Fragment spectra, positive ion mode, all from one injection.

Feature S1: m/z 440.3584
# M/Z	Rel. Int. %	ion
85.101	15.9	C6H13+
87.044	2.2
89.060	100.0	C4H9O2+
133.086	59.2
177.112	17.0	C8H17O4+
195.123	3.6
229.216	2.3
239.149	3.5
283.175	34.9	C12H27O7+
423.332	13.4	C22H47O7+ (loss of NH3)
-> Likely formula C22H46O7 ([M+NH4]+, ion C22H50NO7+). Class: Organooxygen compounds. RT = 612 s.
Ranked candidates for C22H46O7 [M+NH4]+: CCCCCCCCCCOCCOCCOCCOCCOCCOCCO 0.45; CC(C)CCCCCCCOCCOCCOCCOCCOCCOCCO 0.06; not listed 0.49

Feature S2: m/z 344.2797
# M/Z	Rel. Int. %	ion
81.070	51.4	C6H9+
95.086	61.2	C7H11+
109.101	76.7	C8H13+
121.101	33.7
123.117	28.2	C9H15+
135.117	96.4	C10H15+
149.133	62.4	C11H17+
231.211	42.5	C17H27+
249.221	77.1	C17H29O+ (loss of C2H9NO3)
263.237	24.6	C18H31O+ (loss of CH7NO3)
277.216	34.7	C18H29O2+ (loss of CH9NO2)
291.232	100.0	C19H31O2+ (loss of 2 H2O + NH3)
295.227	88.3	C18H31O3+ (loss of CH7NO)
309.243	56.8	C19H33O3+ (loss of H2O + NH3)
-> Likely formula C19H34O4 ([M+NH4]+, ion C19H38NO4+). RT = 613 s

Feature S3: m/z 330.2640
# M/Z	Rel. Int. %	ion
81.070	5.0	C6H9+
93.070	3.5
95.049	3.6
95.086	6.7	C7H11+
107.086	4.1	C8H11+
109.065	4.6	C7H9O+
109.101	3.5
121.101	3.9
123.080	2.8
135.117	3.2
253.216	4.8	C16H29O2+ (loss of C2H7NO2)
263.201	61.2	C17H27O2+ (loss of CH9NO2)
281.211	100.0	C17H29O3+ (loss of CH7NO)
295.227	11.9	C18H31O3+ (loss of H2O + NH3)
-> Likely formula C18H32O4 ([M+NH4]+, ion C18H36NO4+). RT = 618 s

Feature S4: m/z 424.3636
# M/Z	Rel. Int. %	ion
85.101	5.0	C6H13+
89.060	100.0
133.086	76.5
151.097	6.5	C6H15O4+
177.112	11.3
195.123	5.8	C8H19O5+
239.149	98.0	C10H23O6+
407.337	3.2
-> [M+NH4]+ of C22H46O6: Laureth-5, CCCCCCCCCCCCOCCOCCOCCOCCOCCO, or an isomer much like it. Class: Organooxygen compounds. RT = 630 s.
Ranked candidates for C22H46O6 [M+NH4]+: Laureth-5, CCCCCCCCCCCCOCCOCCOCCOCCOCCO 0.40; not listed 0.60

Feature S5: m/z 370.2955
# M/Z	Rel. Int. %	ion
85.101	18.8	C6H13+
89.060	27.8
93.070	9.7	C7H9+
95.049	3.6
121.065	74.9	C8H9O+
133.086	19.2
139.075	7.0	C8H11O2+
147.080	4.6	C10H11O+
165.091	55.0	C10H13O2+
183.102	2.4
209.117	4.3
227.128	100.0	C12H19O4+
-> Likely formula C21H36O4 ([M+NH4]+, ion C21H40NO4+). Class: Phenol ethers. RT = 634 s.
Ranked candidates for C21H36O4 [M+NH4]+: CCCCCCC(C)(C)c1ccc(OCCOCCOCCO)cc1 0.29; not listed 0.71

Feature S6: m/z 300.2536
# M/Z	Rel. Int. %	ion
81.070	6.5	C6H9+
95.086	8.4	C7H11+
99.044	6.8	C5H7O2+
109.101	9.5	C8H13+
121.101	5.0
123.117	5.9	C9H15+
135.117	5.8	C10H15+
147.117	6.5	C11H15+
149.133	6.0	C11H17+
219.211	12.2	C16H27+ (loss of CH7NO3)
229.195	9.0	C17H25+ (loss of H9NO3)
247.206	11.2	C17H27O+ (loss of 2 H2O + NH3)
265.216	100.0	C17H29O2+ (loss of H2O + NH3)
283.227	29.4	C17H31O3+ (loss of NH3)
-> Likely formula C17H30O3 ([M+NH4]+, ion C17H34NO3+). RT = 609 s

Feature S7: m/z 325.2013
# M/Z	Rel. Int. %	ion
111.044	4.8	C6H7O2+
115.039	2.9
153.055	8.4	C8H9O3+
181.050	5.2	C9H9O4+
181.122	2.6
191.107	4.9	C12H15O2+
209.117	100.0	C12H17O3+
219.102	2.9
237.112	94.1	C13H17O4+ (loss of C5H12O)
251.128	2.7
269.138	19.8	C14H21O5+ (loss of C4H8)
293.175	8.3	C17H25O4+ (loss of CH4O)
325.201	5.1	C18H29O5+ precursor
-> Ion formula probably C18H29O5+. RT = 602 s

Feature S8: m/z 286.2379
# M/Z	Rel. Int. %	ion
81.070	7.9	C6H9+
95.086	10.6	C7H11+
97.065	4.8	C6H9O+
99.080	6.4	C6H11O+
107.086	5.0	C8H11+
109.101	6.7	C8H13+
119.086	6.2	C9H11+
121.101	9.3
133.101	8.6
135.117	8.5	C10H15+
215.180	17.4	C16H23+ (loss of H9NO3)
233.190	14.6	C16H25O+ (loss of 2 H2O + NH3)
251.201	100.0	C16H27O2+ (loss of H2O + NH3)
269.211	35.1	C16H29O3+ (loss of NH3)
-> Composition C16H32NO3+; not identified further. RT = 597 s

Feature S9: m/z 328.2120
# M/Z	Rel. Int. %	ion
95.086	6.9	C7H11+
99.080	43.9	C6H11O+
101.023	17.4	C4H5O3+
109.101	17.3	C8H13+
137.096	11.3	C9H13O+
155.107	27.6	C9H15O2+
167.107	20.1	C10H15O2+
185.117	15.8	C10H17O3+
211.169	22.2	C13H23O2+
265.180	13.3	C16H25O3+ (loss of CH5NO2)
265.216	7.1
292.225	5.4
293.211	5.9
311.186	100.0	C17H27O5+ (loss of NH3)
-> Likely formula C17H26O5 ([M+NH4]+, ion C17H30NO5+). RT = 586 s

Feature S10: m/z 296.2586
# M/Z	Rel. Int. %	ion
81.070	67.4	C6H9+
83.086	45.5	C6H11+
93.070	48.4	C7H9+
95.086	72.9	C7H11+
107.086	51.5	C8H11+
109.101	44.8	C8H13+
121.101	86.8
135.117	74.8	C10H15+
149.133	37.9	C11H17+
233.227	100.0	C17H29+ (loss of CH5NO2)
243.211	31.5	C18H27+ (loss of 2 H2O + NH3)
261.222	52.3	C18H29O+ (loss of H2O + NH3)
279.232	50.5	C18H31O2+ (loss of NH3)
296.259	46.8	C18H34NO2+ precursor
-> Composition C18H34NO2+; not identified further. RT = 616 s

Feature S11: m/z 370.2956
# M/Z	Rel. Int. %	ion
81.070	22.3	C6H9+
95.049	61.6	C6H7O+
95.086	27.6	C7H11+
107.086	14.4	C8H11+
109.065	43.8	C7H9O+
109.101	17.6	C8H13+
123.081	17.7	C8H11O+
123.117	13.1	C9H15+
137.096	15.8	C9H13O+
277.216	15.9	C18H29O2+ (loss of C3H11NO2)
307.228	18.2	C19H31O3+ (loss of C2H9NO)
317.248	58.1	C21H33O2+ (loss of 2 H2O + NH3)
335.258	100.0	C21H35O3+ (loss of H2O + NH3)
353.268	16.7	C21H37O4+ (loss of NH3)
-> Likely formula C21H36O4 ([M+NH4]+, ion C21H40NO4+). RT = 606 s

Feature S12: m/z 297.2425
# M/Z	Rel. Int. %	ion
81.070	42.4	C6H9+
83.086	26.7	C6H11+
93.070	26.4	C7H9+
95.086	50.0	C7H11+
107.086	28.3	C8H11+
109.101	35.8	C8H13+
121.101	42.4
122.105	26.1
135.117	33.2	C10H15+
136.120	23.4
149.133	18.6	C11H17+
234.230	47.0
262.225	23.4
279.232	100.0	C18H31O2+ (loss of H2O)
-> Composition C18H33O3+; not identified further. RT = 614 s

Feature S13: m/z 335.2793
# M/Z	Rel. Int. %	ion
81.070	4.0
83.086	3.6
85.101	20.1	C6H13+
89.060	100.0
95.086	6.2	C7H11+
107.070	5.7	C4H11O3+
109.101	4.9	C8H13+
121.101	2.0
133.086	36.4
151.097	5.5	C6H15O4+
177.112	6.3
195.123	23.1	C8H19O5+
335.279	2.9	C18H39O5+ precursor
-> Likely formula C18H38O5 ([M+H]+, ion C18H39O5+). Class: Organooxygen compounds. RT = 615 s.
Ranked candidates for C18H38O5 [M+H]+: 2-[2-[2-(2-decoxyethoxy)ethoxy]ethoxy]ethanol, CCCCCCCCCCOCCOCCOCCOCCO 0.30; 2-[2-[2-[2-(3-methylnonoxy)ethoxy]ethoxy]ethoxy]ethanol, CCCCCCC(C)CCOCCOCCOCCOCCO 0.07; 2-[2-[2-[2-(8-methylnonoxy)ethoxy]ethoxy]ethoxy]ethanol, CC(C)CCCCCCCOCCOCCOCCOCCO 0.06; 2-[2-[2-[2-(7-methylnonoxy)ethoxy]ethoxy]ethoxy]ethanol, CCC(C)CCCCCCOCCOCCOCCOCCO 0.03; not listed 0.54

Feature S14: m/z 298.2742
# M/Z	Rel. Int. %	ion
81.070	76.3	C6H9+
83.086	43.3	C6H11+
85.101	29.5	C6H13+
95.086	100.0	C7H11+
97.101	40.8	C7H13+
109.101	47.7	C8H13+
123.117	24.5	C9H15+
137.133	22.4	C10H17+
155.143	54.8	C10H19O+
245.227	41.6	C18H29+ (loss of 2 H2O + NH3)
263.237	37.3	C18H31O+ (loss of H2O + NH3)
280.236	48.0
281.247	28.2	C18H33O2+ (loss of NH3)
298.274	29.8	C18H36NO2+ precursor
-> Composition C18H36NO2+; not identified further. Class: Fatty Acyls. RT = 623 s

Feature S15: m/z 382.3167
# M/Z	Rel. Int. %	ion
85.101	18.2	C6H13+
89.060	100.0	C4H9O2+
127.148	2.1
133.086	60.4
151.097	5.1	C6H15O4+
171.174	2.5
177.112	11.2	C8H17O4+
195.123	3.1
215.201	6.6
239.149	30.7	C10H23O6+
259.228	3.1
365.290	37.1	C19H41O6+ (loss of NH3)
-> Likely formula C19H40O6 ([M+NH4]+, ion C19H44NO6+). Class: Organooxygen compounds. RT = 594 s.
Ranked candidates for C19H40O6 [M+NH4]+: 3,6,9,12,15-Pentaoxatetracosan-1-ol, CCCCCCCCCOCCOCCOCCOCCOCCO 0.30; CC(C)CCCCCCOCCOCCOCCOCCOCCO 0.05; CCCCCC(C)CCOCCOCCOCCOCCOCCO 0.03; not listed 0.62

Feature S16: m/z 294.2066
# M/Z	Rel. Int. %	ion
161.096	30.2	C11H13O+
165.055	16.2	C9H9O3+
175.112	8.1	C12H15O+
179.107	7.2	C11H15O2+
203.107	39.6
221.117	100.0	C13H17O3+ (loss of C4H11N)
277.180	3.1
-> Composition C17H28NO3+; not identified further. RT = 617 s

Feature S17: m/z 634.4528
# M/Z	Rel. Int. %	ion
85.101	17.2	C6H13+ from *CCCCCC
87.044	16.0	C4H7O2+
89.060	100.0	C4H9O2+ from *CCOCCO
121.065	21.8	C8H9O+
133.086	61.5
147.081	13.2	C10H11O+
149.096	5.8	C10H13O+
165.091	11.2	C10H13O2+
177.112	17.7	C8H17O4+ from *CCOCCOCCOCCO
247.206	21.7	C17H27O+ from *CCOc1ccc(CCCCCCCCC)cc1
291.232	31.4	C19H31O2+ from *CCOCCOc1ccc(CCCCCCCCC)cc1
335.257	6.9
617.422	10.1
634.448	5.4	C33H64NO10+ precursor
-> C33H60O10, seen as [M+NH4]+. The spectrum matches Nonoxynol-9, c1cc(OCCOCCOCCOCCOCCOCCOCCOCCOCCO)ccc1CCCCCCCCC (MSI level 2). A positional isomer or stereoisomer could give the same spectrum. RT = 630 s

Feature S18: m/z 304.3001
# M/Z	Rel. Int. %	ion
91.054	39.1	C7H7+
95.086	0.8
212.237	24.3	C14H30N+ (loss of C7H8)
255.185	1.1
304.300	100.0	C21H38N+ precursor
-> [M]+ of C21H38N: Benzododecinium, CCCCCCCCCCCC[N+](C)(C)Cc1ccccc1, or an isomer much like it. Class: Benzene and substituted derivatives. RT = 588 s.
Ranked candidates for C21H38N [M]+: Benzododecinium, CCCCCCCCCCCC[N+](C)(C)Cc1ccccc1 0.97; not listed 0.03

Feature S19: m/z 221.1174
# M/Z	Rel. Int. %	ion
81.070	3.2
95.086	3.0
105.070	2.2
119.086	2.7
133.101	4.8
137.060	15.4	C8H9O2+ (loss of C5H8O)
161.096	64.2	C11H13O+ (loss of C2H4O2)
165.055	100.0	C9H9O3+ (loss of C4H8)
175.112	14.8	C12H15O+ (loss of CH2O2)
179.107	68.0	C11H15O2+ (loss of C2H2O)
193.122	4.7	C12H17O2+ (loss of CO)
203.107	15.0	C13H15O2+ (loss of H2O)
203.179	2.7
221.117	92.1	C13H17O3+ precursor
-> Composition C13H17O3+; not identified further. RT = 617 s

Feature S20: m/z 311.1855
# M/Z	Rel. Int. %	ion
95.086	5.5	C7H11+
109.101	4.0
121.101	5.2
135.117	3.9
153.055	7.1	C8H9O3+
181.050	4.3	C9H9O4+
191.107	4.1	C12H15O2+
209.117	100.0	C12H17O3+
237.112	91.5	C13H17O4+ (loss of C4H10O)
255.123	17.3	C13H19O5+ (loss of C4H8)
275.238	4.2
293.176	8.2	C17H25O4+ (loss of H2O)
293.248	16.6
311.186	6.8	C17H27O5+ precursor
-> Ion formula probably C17H27O5+. RT = 635 s

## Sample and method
Source given for the study: Ocean Environmental Samples
Instrument: Q Exactive
Study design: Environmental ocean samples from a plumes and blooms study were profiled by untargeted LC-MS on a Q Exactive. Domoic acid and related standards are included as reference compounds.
Sample: method: Q Exactive LC-MS
Data set: 220420 PlumesBlooms EnvMetabOrbi
